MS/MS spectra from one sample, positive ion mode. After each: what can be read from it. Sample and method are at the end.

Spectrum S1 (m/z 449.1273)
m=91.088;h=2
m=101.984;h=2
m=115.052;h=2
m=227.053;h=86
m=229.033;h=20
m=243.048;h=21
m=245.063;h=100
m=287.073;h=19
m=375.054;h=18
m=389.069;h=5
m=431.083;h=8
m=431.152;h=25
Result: Unknown. Elutes at 5.8 min.

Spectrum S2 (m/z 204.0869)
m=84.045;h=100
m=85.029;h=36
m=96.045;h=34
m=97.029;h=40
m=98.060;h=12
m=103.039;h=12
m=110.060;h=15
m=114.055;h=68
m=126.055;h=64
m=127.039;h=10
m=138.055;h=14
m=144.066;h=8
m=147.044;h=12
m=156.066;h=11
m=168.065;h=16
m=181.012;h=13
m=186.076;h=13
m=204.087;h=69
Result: Assigned ions: 126.055 C6H8NO2+, 114.055 C5H8NO2+, 84.045 C4H6NO+. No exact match. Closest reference: Glucosamine, NC1C(O)OC(CO)C(O)C1O ([M+H-H2O]+ 162.0761), shifted by +42.0106 (+C2H2O). (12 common, 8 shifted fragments) Ion formula C8H14NO5+. The link is tentative. Elutes at 5.8 min.

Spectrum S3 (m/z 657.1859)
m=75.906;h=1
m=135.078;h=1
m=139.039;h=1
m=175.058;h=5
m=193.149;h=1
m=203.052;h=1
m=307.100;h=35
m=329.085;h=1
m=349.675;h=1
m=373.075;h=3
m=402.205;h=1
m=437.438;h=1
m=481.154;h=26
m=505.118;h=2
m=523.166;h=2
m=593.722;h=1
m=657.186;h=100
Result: Likely formula C23H38O20 ([M+Na]+, ion C23H38NaO20+). Elutes at 5.9 min.

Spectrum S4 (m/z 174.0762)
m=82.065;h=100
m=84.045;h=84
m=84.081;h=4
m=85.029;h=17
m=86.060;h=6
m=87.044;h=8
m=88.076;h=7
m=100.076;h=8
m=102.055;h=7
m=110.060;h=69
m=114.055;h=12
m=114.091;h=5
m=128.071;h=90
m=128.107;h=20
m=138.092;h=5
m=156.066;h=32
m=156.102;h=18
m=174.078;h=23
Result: The ion is C7H12NO4+. Likely class: Carboxylic acids and derivatives. Elutes at 6.0 min.

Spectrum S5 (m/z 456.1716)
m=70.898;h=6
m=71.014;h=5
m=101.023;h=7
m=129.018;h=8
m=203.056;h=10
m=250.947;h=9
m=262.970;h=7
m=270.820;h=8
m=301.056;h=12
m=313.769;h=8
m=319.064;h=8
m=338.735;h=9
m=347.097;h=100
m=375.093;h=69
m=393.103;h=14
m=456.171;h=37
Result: Not annotated. Elutes at 6.0 min.

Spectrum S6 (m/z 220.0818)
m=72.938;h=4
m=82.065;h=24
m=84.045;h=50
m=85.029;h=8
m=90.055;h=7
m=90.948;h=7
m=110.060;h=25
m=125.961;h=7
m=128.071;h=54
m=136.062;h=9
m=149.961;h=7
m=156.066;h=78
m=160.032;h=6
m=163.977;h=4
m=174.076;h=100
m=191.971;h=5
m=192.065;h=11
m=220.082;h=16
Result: Fragment formulas: 174.076 C7H12NO4+, 156.066 C7H10NO3+, 128.071 C6H10NO2+. Likely formula C8H13NO6 ([M+H]+, ion C8H14NO6+). Likely class: Carboxylic acids and derivatives. Elutes at 6.0 min.
Candidates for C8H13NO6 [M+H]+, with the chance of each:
- 2-(1-carboxyethylamino)pentanedioic acid, CC(NC(CCC(=O)O)C(=O)O)C(=O)O (0.33)
- none of these (0.67)

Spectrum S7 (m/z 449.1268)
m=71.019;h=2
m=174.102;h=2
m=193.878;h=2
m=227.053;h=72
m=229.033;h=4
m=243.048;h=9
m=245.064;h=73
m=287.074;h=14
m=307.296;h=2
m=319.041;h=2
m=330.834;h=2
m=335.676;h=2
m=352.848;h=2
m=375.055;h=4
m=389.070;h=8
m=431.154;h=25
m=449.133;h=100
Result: Unassigned. Elutes at 6.1 min.

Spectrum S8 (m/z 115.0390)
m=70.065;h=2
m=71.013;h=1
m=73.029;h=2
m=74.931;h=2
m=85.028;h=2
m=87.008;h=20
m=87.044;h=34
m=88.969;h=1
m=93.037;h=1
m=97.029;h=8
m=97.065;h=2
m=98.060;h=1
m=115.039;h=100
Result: Peaks explained: 87.044 C4H7O2+, 87.008 C3H3O3+. The ion is C5H7O3+. Elutes at 6.2 min.

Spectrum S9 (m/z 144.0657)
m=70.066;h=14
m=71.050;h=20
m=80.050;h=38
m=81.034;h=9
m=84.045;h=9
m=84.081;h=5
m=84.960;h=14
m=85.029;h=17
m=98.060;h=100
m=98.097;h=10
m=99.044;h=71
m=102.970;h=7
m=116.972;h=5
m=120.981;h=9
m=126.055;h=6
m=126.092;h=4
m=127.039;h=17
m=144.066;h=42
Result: The ion is C6H10NO3+. Elutes at 6.4 min.

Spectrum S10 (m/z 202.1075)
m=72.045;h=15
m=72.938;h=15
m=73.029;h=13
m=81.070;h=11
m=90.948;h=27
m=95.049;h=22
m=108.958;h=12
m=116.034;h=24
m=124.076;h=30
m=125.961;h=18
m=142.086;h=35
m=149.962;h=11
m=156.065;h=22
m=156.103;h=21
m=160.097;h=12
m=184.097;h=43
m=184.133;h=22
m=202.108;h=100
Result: The ion is C9H16NO4+. Elutes at 6.5 min.
Candidates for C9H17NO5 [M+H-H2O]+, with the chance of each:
- pantothenic acid, CC(C)(CO)C(O)C(=O)NCCC(=O)O (0.17)
- none of these (0.83)

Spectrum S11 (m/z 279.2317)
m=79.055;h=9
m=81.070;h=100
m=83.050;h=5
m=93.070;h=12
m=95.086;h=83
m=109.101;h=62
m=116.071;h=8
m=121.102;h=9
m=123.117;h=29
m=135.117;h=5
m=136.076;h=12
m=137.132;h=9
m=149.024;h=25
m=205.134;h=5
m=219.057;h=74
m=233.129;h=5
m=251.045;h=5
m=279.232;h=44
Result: The ion is C18H31O2+. Elutes at 6.5 min.

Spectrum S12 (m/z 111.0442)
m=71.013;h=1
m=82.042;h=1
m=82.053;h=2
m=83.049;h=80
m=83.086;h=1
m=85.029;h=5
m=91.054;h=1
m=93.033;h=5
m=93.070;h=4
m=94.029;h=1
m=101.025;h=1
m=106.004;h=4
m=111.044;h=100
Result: Fragments: 93.033 C6H5O+, 85.029 C4H5O2+, 83.049 C5H7O+. The ion is C6H7O2+. Elutes at 6.6 min.

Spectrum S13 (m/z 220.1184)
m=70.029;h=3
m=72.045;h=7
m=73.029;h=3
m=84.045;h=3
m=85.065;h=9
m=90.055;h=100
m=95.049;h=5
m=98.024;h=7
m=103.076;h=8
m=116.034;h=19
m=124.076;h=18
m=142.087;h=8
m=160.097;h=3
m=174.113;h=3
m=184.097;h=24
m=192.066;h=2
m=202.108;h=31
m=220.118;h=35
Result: pantothenic acid, C9H17NO5, [M+H]+, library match (level 2). SMILES CC(C)(CO)C(O)C(=O)NCCC(=O)O. Elutes at 6.7 min.

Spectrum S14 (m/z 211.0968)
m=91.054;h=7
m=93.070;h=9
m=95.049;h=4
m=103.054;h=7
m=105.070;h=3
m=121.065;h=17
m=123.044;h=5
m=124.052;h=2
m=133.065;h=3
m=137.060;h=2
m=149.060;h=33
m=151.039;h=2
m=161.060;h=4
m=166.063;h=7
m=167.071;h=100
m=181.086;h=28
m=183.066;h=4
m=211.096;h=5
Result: The ion is C11H15O4+. Elutes at 7.1 min.

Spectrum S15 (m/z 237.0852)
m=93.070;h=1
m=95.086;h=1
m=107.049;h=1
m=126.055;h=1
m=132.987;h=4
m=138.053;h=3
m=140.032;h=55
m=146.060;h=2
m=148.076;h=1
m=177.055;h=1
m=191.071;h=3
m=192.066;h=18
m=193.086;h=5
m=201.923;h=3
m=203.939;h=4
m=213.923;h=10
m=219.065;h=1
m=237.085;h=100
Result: No confident match or formula. Elutes at 7.1 min.

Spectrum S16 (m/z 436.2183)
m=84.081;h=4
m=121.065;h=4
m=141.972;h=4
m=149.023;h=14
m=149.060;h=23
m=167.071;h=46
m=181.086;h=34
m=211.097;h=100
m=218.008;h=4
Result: Fragments: 211.097 C11H15O4+, 167.071 C9H11O3+. Best formula C19H30O10 as [M+NH4]+; not identified further. Elutes at 7.2 min.

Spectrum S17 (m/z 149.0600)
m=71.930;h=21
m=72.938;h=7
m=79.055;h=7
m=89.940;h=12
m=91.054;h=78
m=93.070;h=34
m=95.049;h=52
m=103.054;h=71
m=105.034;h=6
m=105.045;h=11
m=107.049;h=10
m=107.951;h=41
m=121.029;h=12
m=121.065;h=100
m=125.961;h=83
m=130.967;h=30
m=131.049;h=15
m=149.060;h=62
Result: The ion is C9H9O2+. Elutes at 7.2 min.

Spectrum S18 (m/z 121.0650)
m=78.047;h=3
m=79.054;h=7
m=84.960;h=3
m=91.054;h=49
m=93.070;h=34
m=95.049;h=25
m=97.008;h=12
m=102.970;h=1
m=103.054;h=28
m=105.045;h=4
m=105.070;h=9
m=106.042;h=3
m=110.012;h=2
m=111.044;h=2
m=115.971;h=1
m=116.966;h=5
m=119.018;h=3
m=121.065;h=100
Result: The ion is C8H9O+. Elutes at 7.3 min.

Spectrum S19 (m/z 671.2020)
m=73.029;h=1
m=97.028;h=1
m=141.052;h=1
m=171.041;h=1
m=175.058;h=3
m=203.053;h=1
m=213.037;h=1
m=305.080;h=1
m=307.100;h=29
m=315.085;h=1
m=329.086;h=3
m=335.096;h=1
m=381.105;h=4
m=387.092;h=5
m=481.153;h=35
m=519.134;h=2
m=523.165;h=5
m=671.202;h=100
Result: Fragments: 481.153 C17H30NaO14+, 307.100 C10H20NaO9+. Likely formula C24H40O20 ([M+Na]+, ion C24H40NaO20+). Likely class: Organooxygen compounds. Elutes at 7.3 min.

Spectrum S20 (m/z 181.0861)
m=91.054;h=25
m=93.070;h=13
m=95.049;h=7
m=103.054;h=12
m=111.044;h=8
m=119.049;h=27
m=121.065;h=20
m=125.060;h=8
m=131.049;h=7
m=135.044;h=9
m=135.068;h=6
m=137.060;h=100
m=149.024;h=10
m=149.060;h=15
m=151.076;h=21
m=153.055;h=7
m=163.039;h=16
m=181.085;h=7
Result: Main product ions: 137.060 C8H9O2+, 119.049 C8H7O+, 91.054 C7H7+. The ion is C10H13O3+. Likely class: Phenols. Elutes at 7.3 min.

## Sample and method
Species named by the depositors: Solanum lycopersicum
Instrument: Q Exactive
Study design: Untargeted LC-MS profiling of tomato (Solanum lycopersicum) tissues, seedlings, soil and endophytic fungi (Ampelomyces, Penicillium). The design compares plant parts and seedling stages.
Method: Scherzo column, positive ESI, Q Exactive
Extract: methanol-water (1:1)
Project: Tomato Endophyte Positive Mode
Tags: Tomato, Endophyte
